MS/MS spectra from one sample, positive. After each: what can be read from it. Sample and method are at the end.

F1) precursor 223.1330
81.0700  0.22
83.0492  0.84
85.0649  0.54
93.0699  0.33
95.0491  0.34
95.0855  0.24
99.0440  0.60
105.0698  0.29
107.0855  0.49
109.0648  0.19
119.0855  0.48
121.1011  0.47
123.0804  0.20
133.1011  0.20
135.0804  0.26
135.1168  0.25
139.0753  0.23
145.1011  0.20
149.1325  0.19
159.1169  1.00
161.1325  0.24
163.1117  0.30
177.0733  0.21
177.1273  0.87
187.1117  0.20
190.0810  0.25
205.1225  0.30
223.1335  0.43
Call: Likely formula C13H18O3 ([M+H]+, ion C13H19O3+). Retention 468 s.
Fragment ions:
223.1335 C13H19O3+ precursor
205.1225 C13H17O2+ loss of H2O
187.1117 C13H15O+ loss of 2 H2O
177.1273 C12H17O+ loss of CH2O2
163.1117 C11H15O+ loss of C2H4O2
161.1325 C12H17+ loss of CH2O3
159.1169 C12H15+ loss of CH2O2 + H2O
149.1325 C11H17+ loss of C2H2O3
145.1011 C11H13+ loss of C2H6O3
139.0753 C8H11O2+ loss of C5H8O
135.1168 C10H15+ loss of C3H4O3
135.0804 C9H11O+ loss of C4H8O2
133.1011 C10H13+ loss of C3H6O3
123.0804 C8H11O+
121.1011 C9H13+
119.0855 C9H11+
109.0648 C7H9O+
107.0855 C8H11+
105.0698 C8H9+
99.0440 C5H7O2+
95.0855 C7H11+
95.0491 C6H7O+
93.0699 C7H9+
85.0649 C5H9O+
83.0492 C5H7O+
81.0700 C6H9+

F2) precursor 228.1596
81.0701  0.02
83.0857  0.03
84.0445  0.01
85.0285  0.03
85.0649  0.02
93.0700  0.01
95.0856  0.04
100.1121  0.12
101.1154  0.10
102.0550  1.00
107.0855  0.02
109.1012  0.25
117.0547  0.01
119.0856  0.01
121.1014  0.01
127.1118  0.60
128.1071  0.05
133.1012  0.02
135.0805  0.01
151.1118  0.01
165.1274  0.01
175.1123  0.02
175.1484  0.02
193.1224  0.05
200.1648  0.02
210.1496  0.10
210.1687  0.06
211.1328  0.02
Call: Formula C12H21NO3, ion [M+H]+. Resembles C8-homoserine lactone (CCCCCCCC(=O)NC1CCOC1=O) but not peak for peak; possibly an isomer. Retention 469 s.
Fragment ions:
210.1496 C12H20NO2+ loss of H2O
200.1648 C11H22NO2+ loss of CO
127.1118 C8H15O+
109.1012 C8H13+
102.0550 C4H8NO2+

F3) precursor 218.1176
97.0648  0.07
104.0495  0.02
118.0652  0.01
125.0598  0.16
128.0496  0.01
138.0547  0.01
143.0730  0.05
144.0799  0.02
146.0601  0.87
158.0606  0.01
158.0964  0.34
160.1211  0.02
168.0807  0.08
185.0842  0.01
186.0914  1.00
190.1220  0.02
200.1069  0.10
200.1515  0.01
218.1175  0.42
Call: Likely formula C13H15NO2 ([M+H]+, ion C13H16NO2+). Retention 469 s.
Fragment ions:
218.1175 C13H16NO2+ precursor
200.1069 C13H14NO+ loss of H2O
186.0914 C12H12NO+ loss of CH4O
168.0807 C12H10N+ loss of CH6O2
158.0964 C11H12N+ loss of C2H4O2
146.0601 C9H8NO+ loss of C4H8O
125.0598 C7H9O2+ loss of C6H7N
97.0648 C6H9O+

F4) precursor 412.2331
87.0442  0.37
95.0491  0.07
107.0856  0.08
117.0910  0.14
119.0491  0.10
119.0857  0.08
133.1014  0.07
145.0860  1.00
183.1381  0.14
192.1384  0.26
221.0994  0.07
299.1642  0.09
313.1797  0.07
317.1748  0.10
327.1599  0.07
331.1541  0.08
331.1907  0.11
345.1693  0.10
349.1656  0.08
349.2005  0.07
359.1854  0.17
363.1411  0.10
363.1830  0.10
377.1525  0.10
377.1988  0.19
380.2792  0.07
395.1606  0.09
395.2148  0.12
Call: Composition C21H34NO7+; not identified further. Retention 472 s.
Fragment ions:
359.1854 C21H27O5+ loss of 2 H2O + NH3
349.2005 C20H29O5+ loss of CH5NO2
349.1656 C19H25O6+ loss of C2H9NO
345.1693 C20H25O5+ loss of CH9NO2
331.1907 C20H27O4+ loss of CH7NO3
331.1541 C19H23O5+ loss of C2H11NO2
327.1599 C20H23O4+ loss of CH11NO3
317.1748 C19H25O4+ loss of C2H9NO3
313.1797 C20H25O3+ loss of CH9NO4
299.1642 C19H23O3+
192.1384 C12H18NO+
183.1381 C11H19O2+
145.0860 C7H13O3+
133.1014 C10H13+
119.0857 C9H11+
119.0491 C8H7O+
117.0910 C6H13O2+
107.0856 C8H11+
95.0491 C6H7O+
87.0442 C4H7O2+

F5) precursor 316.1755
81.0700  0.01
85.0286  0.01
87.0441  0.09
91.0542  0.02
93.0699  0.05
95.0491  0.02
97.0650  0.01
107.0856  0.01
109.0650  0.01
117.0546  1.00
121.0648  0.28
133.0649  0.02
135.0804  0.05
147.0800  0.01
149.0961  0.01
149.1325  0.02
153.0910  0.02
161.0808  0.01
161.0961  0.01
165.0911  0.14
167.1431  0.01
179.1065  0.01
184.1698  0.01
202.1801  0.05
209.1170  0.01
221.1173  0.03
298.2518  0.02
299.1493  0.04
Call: Likely formula C15H22O6 ([M+NH4]+, ion C15H26NO6+). Retention 473 s.
Ranked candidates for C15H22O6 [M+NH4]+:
methyl 2-[2-[2-(2-phenoxyethoxy)ethoxy]ethoxy]acetate, COC(=O)COCCOCCOCCOc1ccccc1 43%
none of these 57%
Fragment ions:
202.1801 C11H24NO2+
165.0911 C10H13O2+
135.0804 C9H11O+
121.0648 C8H9O+
117.0546 C5H9O3+
93.0699 C7H9+
87.0441 C4H7O2+

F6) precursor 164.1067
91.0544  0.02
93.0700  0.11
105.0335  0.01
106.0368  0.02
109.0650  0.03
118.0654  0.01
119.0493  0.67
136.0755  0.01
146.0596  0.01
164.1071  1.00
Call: Composition C10H14NO+; not identified further. Retention 478 s.
Fragment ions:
164.1071 C10H14NO+ precursor
119.0493 C8H7O+ loss of C2H7N
109.0650 C7H9O+ loss of C3H5N
93.0700 C7H9+ loss of C3H5NO

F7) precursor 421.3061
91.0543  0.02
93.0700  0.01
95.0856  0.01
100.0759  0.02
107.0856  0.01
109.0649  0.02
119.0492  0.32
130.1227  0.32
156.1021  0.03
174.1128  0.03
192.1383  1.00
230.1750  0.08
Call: Ion formula probably C24H41N2O4+. Another ion of the same compound would help confirm this. Retention 481 s.
Fragment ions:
230.1750 C12H24NO3+
192.1383 C12H18NO+
130.1227 C7H16NO+
119.0492 C8H7O+

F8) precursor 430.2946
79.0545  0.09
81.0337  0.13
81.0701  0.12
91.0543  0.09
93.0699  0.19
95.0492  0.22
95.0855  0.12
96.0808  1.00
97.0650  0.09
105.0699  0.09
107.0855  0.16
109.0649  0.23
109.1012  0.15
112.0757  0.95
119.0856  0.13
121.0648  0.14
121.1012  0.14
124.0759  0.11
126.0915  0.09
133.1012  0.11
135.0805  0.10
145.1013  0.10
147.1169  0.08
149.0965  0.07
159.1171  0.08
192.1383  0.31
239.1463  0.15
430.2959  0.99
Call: Composition C26H40NO4+; not identified further. Retention 481 s.
Fragment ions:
430.2959 C26H40NO4+ precursor
192.1383 C12H18NO+
159.1171 C12H15+
149.0965 C10H13O+
147.1169 C11H15+
145.1013 C11H13+
135.0805 C9H11O+
133.1012 C10H13+
126.0915 C7H12NO+
124.0759 C7H10NO+
121.1012 C9H13+
121.0648 C8H9O+
119.0856 C9H11+
112.0757 C6H10NO+
109.1012 C8H13+
109.0649 C7H9O+
107.0855 C8H11+
105.0699 C8H9+
97.0650 C6H9O+
96.0808 C6H10N+
95.0855 C7H11+
95.0492 C6H7O+
93.0699 C7H9+
91.0543 C7H7+
81.0701 C6H9+
81.0337 C5H5O+
79.0545 C6H7+

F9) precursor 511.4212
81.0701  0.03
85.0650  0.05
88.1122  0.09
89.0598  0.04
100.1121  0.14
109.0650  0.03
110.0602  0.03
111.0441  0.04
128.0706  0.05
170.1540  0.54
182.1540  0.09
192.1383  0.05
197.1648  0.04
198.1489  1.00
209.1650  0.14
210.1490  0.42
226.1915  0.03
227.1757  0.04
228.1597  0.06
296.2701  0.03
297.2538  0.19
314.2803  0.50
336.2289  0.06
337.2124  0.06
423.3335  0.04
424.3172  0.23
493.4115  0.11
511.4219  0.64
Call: Likely formula C28H54N4O4 ([M+H]+, ion C28H55N4O4+). Retention 484 s.
Ranked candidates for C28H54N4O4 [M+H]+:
CCCCCNC(=O)CCCCC(=O)NCCCCCCNC(=O)CCCCC(=O)NCCCCC (in silico) 17%
none of these 83%
Fragment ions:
511.4219 C28H55N4O4+ precursor
493.4115 C28H53N4O3+ loss of H2O
424.3172 C23H42N3O4+ loss of C5H13N
314.2803 C17H36N3O2+
297.2538 C17H33N2O2+
228.1597 C12H22NO3+
227.1757 C12H23N2O2+
210.1490 C12H20NO2+
209.1650 C12H21N2O+
198.1489 C11H20NO2+
197.1648 C11H21N2O+
192.1383 C12H18NO+
182.1540 C11H20NO+
170.1540 C10H20NO+
128.0706 C6H10NO2+
100.1121 C6H14N+
88.1122 C5H14N+
85.0650 C5H9O+

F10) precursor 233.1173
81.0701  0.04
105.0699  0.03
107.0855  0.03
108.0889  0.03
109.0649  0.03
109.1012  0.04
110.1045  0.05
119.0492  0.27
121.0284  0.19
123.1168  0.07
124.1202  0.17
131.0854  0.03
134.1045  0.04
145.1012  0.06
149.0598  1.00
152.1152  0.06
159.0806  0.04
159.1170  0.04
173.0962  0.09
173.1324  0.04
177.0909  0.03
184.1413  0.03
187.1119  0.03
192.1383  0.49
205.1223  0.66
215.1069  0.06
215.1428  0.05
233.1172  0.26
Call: Composition C14H17O3+; not identified further. Class: Organooxygen compounds. Retention 488 s.
Fragment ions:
233.1172 C14H17O3+ precursor
215.1069 C14H15O2+ loss of H2O
205.1223 C13H17O2+ loss of CO
173.0962 C12H13O+ loss of C2H4O2
149.0598 C9H9O2+ loss of C5H8O
145.1012 C11H13+ loss of C3H4O3
121.0284 C7H5O2+
119.0492 C8H7O+

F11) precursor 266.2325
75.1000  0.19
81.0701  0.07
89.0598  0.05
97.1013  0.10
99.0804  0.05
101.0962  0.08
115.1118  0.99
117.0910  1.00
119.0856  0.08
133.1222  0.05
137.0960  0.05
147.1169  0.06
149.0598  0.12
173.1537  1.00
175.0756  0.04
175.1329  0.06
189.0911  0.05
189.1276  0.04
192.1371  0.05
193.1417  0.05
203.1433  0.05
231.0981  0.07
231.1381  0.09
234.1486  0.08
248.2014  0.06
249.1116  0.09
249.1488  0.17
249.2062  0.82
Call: Likely formula C13H28O4 ([M+NH4]+, ion C13H32NO4+). Class: Organooxygen compounds. Retention 490 s.
Fragment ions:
249.2062 C13H29O4+ loss of NH3
173.1537 C10H21O2+ loss of C3H11NO2
137.0960 C9H13O+
133.1222 C7H17O2+
119.0856 C9H11+
117.0910 C6H13O2+
115.1118 C7H15O+
101.0962 C6H13O+
99.0804 C6H11O+
97.1013 C7H13+
89.0598 C4H9O2+
81.0701 C6H9+

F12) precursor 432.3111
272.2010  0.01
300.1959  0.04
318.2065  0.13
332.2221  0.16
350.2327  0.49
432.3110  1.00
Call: Composition C26H42NO4+; not identified further. Retention 490 s.
Fragment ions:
432.3110 C26H42NO4+ precursor
350.2327 C20H32NO4+ loss of C6H10
332.2221 C20H30NO3+
318.2065 C19H28NO3+
300.1959 C19H26NO2+

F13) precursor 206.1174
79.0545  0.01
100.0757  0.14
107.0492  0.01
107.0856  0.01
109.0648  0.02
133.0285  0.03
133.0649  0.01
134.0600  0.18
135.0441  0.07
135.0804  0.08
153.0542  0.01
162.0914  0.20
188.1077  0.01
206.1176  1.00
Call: Composition C12H16NO2+; not identified further. Retention 492 s.
Fragment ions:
206.1176 C12H16NO2+ precursor
162.0914 C10H12NO+ loss of C2H4O
135.0804 C9H11O+ loss of C3H5NO
135.0441 C8H7O2+ loss of C4H9N
134.0600 C8H8NO+ loss of C4H8O
133.0649 C9H9O+ loss of C3H7NO
133.0285 C8H5O2+ loss of C4H11N
109.0648 C7H9O+ loss of C5H7NO
100.0757 C5H10NO+

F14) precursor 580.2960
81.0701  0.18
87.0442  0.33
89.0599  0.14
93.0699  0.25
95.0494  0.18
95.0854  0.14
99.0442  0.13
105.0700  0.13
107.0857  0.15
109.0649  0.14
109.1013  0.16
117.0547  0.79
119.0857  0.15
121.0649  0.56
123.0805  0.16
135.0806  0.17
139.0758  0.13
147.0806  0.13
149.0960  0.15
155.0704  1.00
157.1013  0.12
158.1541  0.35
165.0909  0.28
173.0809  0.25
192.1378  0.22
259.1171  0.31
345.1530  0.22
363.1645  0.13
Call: Composition C26H46NO13+; not identified further. Retention 493 s.
Fragment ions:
363.1645 C16H27O9+
259.1171 C12H19O6+
192.1378 C12H18NO+
173.0809 C8H13O4+
165.0909 C10H13O2+
158.1541 C9H20NO+
157.1013 C12H13+
155.0704 C8H11O3+
149.0960 C10H13O+
147.0806 C10H11O+
139.0758 C8H11O2+
135.0806 C9H11O+
123.0805 C8H11O+
121.0649 C8H9O+
119.0857 C9H11+
117.0547 C5H9O3+
109.1013 C8H13+
109.0649 C7H9O+
107.0857 C8H11+
105.0700 C8H9+
99.0442 C5H7O2+
95.0854 C7H11+
95.0494 C6H7O+
93.0699 C7H9+
89.0599 C4H9O2+
87.0442 C4H7O2+
81.0701 C6H9+

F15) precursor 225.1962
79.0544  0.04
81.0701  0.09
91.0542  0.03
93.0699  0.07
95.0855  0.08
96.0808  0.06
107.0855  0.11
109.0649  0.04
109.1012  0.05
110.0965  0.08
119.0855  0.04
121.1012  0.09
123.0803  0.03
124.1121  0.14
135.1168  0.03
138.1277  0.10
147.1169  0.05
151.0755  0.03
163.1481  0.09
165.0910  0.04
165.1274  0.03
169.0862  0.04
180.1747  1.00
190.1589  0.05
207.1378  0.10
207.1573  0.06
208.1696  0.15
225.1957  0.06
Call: Composition C13H25N2O+; not identified further. Retention 499 s.
Fragment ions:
225.1957 C13H25N2O+ precursor
208.1696 C13H22NO+ loss of NH3
190.1589 C13H20N+ loss of H2O + NH3
180.1747 C12H22N+ loss of CH3NO
163.1481 C12H19+ loss of CH6N2O
147.1169 C11H15+ loss of C2H10N2O
138.1277 C9H16N+ loss of C4H9NO
124.1121 C8H14N+
121.1012 C9H13+
110.0965 C7H12N+
109.1012 C8H13+
107.0855 C8H11+
96.0808 C6H10N+
95.0855 C7H11+
93.0699 C7H9+
81.0701 C6H9+
79.0544 C6H7+

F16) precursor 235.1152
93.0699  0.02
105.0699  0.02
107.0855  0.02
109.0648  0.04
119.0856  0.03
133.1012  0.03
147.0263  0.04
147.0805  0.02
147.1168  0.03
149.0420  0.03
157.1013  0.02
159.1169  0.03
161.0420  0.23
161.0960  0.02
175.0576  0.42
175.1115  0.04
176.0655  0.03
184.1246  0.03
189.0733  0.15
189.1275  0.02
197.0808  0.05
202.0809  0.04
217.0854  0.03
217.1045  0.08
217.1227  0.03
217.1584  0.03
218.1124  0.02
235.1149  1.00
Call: Composition C14H19OS+; not identified further. Retention 500 s.
Fragment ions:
235.1149 C14H19OS+ precursor
217.1045 C14H17S+ loss of H2O
189.1275 C13H17O+ loss of CH2S
189.0733 C12H13S+ loss of C2H6O
175.1115 C12H15O+ loss of C2H4S
175.0576 C11H11S+ loss of C3H8O
161.0960 C11H13O+ loss of C3H6S
161.0420 C10H9S+ loss of C4H10O
159.1169 C12H15+ loss of C2H4OS
157.1013 C12H13+ loss of C2H6OS
149.0420 C9H9S+ loss of C5H10O
147.1168 C11H15+ loss of C3H4OS
147.0805 C10H11O+ loss of C4H8S
147.0263 C9H7S+ loss of C5H12O
133.1012 C10H13+
119.0856 C9H11+
109.0648 C7H9O+
107.0855 C8H11+
105.0699 C8H9+
93.0699 C7H9+

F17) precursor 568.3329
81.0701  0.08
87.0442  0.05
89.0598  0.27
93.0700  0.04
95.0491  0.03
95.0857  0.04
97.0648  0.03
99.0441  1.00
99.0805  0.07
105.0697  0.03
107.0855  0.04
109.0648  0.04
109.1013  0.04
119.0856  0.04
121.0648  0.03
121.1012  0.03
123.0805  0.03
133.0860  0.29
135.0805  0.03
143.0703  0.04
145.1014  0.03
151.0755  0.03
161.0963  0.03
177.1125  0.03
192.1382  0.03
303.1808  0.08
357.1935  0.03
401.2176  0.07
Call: Likely formula C26H46O12 ([M+NH4]+, ion C26H50NO12+). Class: Carboxylic acids and derivatives. Retention 504 s.
Fragment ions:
303.1808 C15H27O6+
143.0703 C7H11O3+
133.0860 C6H13O3+
99.0805 C6H11O+
99.0441 C5H7O2+
89.0598 C4H9O2+
87.0442 C4H7O2+
81.0701 C6H9+

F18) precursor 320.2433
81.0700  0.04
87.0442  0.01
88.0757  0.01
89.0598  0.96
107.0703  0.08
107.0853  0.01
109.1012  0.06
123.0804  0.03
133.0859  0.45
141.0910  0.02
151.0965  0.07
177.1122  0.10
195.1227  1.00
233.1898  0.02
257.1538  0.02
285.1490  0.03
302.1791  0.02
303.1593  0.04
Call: Ion formula probably C16H34NO5+. Retention 507 s.
Fragment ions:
195.1227 C8H19O5+
177.1122 C8H17O4+
151.0965 C6H15O4+
133.0859 C6H13O3+
109.1012 C8H13+
107.0703 C4H11O3+
89.0598 C4H9O2+
81.0700 C6H9+

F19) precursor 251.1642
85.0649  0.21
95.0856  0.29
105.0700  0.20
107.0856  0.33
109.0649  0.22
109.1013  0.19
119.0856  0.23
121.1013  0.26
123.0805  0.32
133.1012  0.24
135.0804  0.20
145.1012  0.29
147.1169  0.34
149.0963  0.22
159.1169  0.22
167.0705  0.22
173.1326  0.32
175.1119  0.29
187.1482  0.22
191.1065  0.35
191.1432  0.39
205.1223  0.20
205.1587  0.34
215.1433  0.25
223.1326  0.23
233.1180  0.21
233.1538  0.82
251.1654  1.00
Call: Level 3: related to the [M+H]+ ion of Damsin, C=C1C(=O)OC2C1CCC(C)C1CCC(=O)C12C, with +H2 (+2.0157 Da). That gives C15H22O3 ([M+H]+). Treat the relationship as a lead only. Retention 511 s.
Fragment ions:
251.1654 C15H23O3+ precursor
233.1538 C15H21O2+ loss of H2O
215.1433 C15H19O+ loss of 2 H2O
205.1587 C14H21O+ loss of CH2O2
191.1432 C13H19O+ loss of C2H4O2
191.1065 C12H15O2+ loss of C3H8O
187.1482 C14H19+ loss of CH2O2 + H2O
175.1119 C12H15O+ loss of C3H8O2
173.1326 C13H17+ loss of C2H6O3
159.1169 C12H15+ loss of C3H8O3
149.0963 C10H13O+
147.1169 C11H15+
145.1012 C11H13+
135.0804 C9H11O+
133.1012 C10H13+
123.0805 C8H11O+
121.1013 C9H13+
119.0856 C9H11+
109.1013 C8H13+
109.0649 C7H9O+
107.0856 C8H11+
105.0700 C8H9+
95.0856 C7H11+

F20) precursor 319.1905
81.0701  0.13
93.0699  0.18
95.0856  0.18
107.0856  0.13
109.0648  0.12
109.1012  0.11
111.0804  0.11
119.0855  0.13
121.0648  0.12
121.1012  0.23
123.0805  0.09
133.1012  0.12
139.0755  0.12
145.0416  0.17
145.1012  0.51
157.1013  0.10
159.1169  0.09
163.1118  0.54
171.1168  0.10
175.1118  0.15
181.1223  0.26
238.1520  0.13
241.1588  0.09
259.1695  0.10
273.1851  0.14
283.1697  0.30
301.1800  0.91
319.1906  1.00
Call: Composition C19H27O4+; not identified further. Retention 511 s.
Fragment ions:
319.1906 C19H27O4+ precursor
301.1800 C19H25O3+ loss of H2O
283.1697 C19H23O2+ loss of 2 H2O
273.1851 C18H25O2+ loss of CH2O2
259.1695 C17H23O2+ loss of C2H4O2
241.1588 C17H21O+ loss of C2H6O3
181.1223 C11H17O2+
175.1118 C12H15O+
171.1168 C13H15+
163.1118 C11H15O+
159.1169 C12H15+
157.1013 C12H13+
145.1012 C11H13+
139.0755 C8H11O2+
133.1012 C10H13+
123.0805 C8H11O+
121.1012 C9H13+
121.0648 C8H9O+
119.0855 C9H11+
111.0804 C7H11O+
109.1012 C8H13+
109.0648 C7H9O+
107.0856 C8H11+
95.0856 C7H11+
93.0699 C7H9+
81.0701 C6H9+

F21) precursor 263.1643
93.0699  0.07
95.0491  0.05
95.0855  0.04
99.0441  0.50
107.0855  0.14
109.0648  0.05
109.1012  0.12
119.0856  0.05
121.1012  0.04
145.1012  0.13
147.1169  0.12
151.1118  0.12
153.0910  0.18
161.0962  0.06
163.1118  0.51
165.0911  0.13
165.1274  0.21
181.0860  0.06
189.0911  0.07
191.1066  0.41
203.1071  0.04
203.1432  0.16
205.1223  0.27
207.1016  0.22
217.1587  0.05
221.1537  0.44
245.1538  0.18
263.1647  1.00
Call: Composition C16H23O3+; not identified further. Retention 513 s.
Fragment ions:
263.1647 C16H23O3+ precursor
245.1538 C16H21O2+ loss of H2O
221.1537 C14H21O2+ loss of C2H2O
217.1587 C15H21O+ loss of CH2O2
207.1016 C12H15O3+ loss of C4H8
205.1223 C13H17O2+ loss of C3H6O
203.1432 C14H19O+ loss of C2H4O2
203.1071 C13H15O2+ loss of C3H8O
191.1066 C12H15O2+ loss of C4H8O
189.0911 C12H13O2+ loss of C4H10O
181.0860 C10H13O3+ loss of C6H10
165.1274 C11H17O+ loss of C5H6O2
165.0911 C10H13O2+ loss of C6H10O
163.1118 C11H15O+
161.0962 C11H13O+
153.0910 C9H13O2+
151.1118 C10H15O+
147.1169 C11H15+
145.1012 C11H13+
121.1012 C9H13+
119.0856 C9H11+
109.1012 C8H13+
109.0648 C7H9O+
107.0855 C8H11+
99.0441 C5H7O2+
95.0855 C7H11+
95.0491 C6H7O+
93.0699 C7H9+

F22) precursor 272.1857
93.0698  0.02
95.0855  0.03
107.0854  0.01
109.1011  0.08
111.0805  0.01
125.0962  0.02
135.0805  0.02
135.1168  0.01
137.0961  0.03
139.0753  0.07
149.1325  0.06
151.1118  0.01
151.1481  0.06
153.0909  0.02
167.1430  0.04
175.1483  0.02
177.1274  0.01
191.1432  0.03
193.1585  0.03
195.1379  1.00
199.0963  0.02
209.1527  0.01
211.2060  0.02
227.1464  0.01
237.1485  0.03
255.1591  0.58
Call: Composition C14H26NO4+; not identified further. Retention 515 s.
Fragment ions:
255.1591 C14H23O4+ loss of NH3
195.1379 C12H19O2+ loss of C2H7NO2
151.1481 C11H19+
149.1325 C11H17+
139.0753 C8H11O2+
109.1011 C8H13+

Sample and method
Source given for the study: environmental samples
Instrument: Q Exactive
Study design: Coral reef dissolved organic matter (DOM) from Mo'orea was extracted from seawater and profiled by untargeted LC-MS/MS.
Method: Q Exactive LC-MS/MS, PPL extract
Setting: coral reef, Mo'orea
Material: seawater DOM (PPL extract)
Title: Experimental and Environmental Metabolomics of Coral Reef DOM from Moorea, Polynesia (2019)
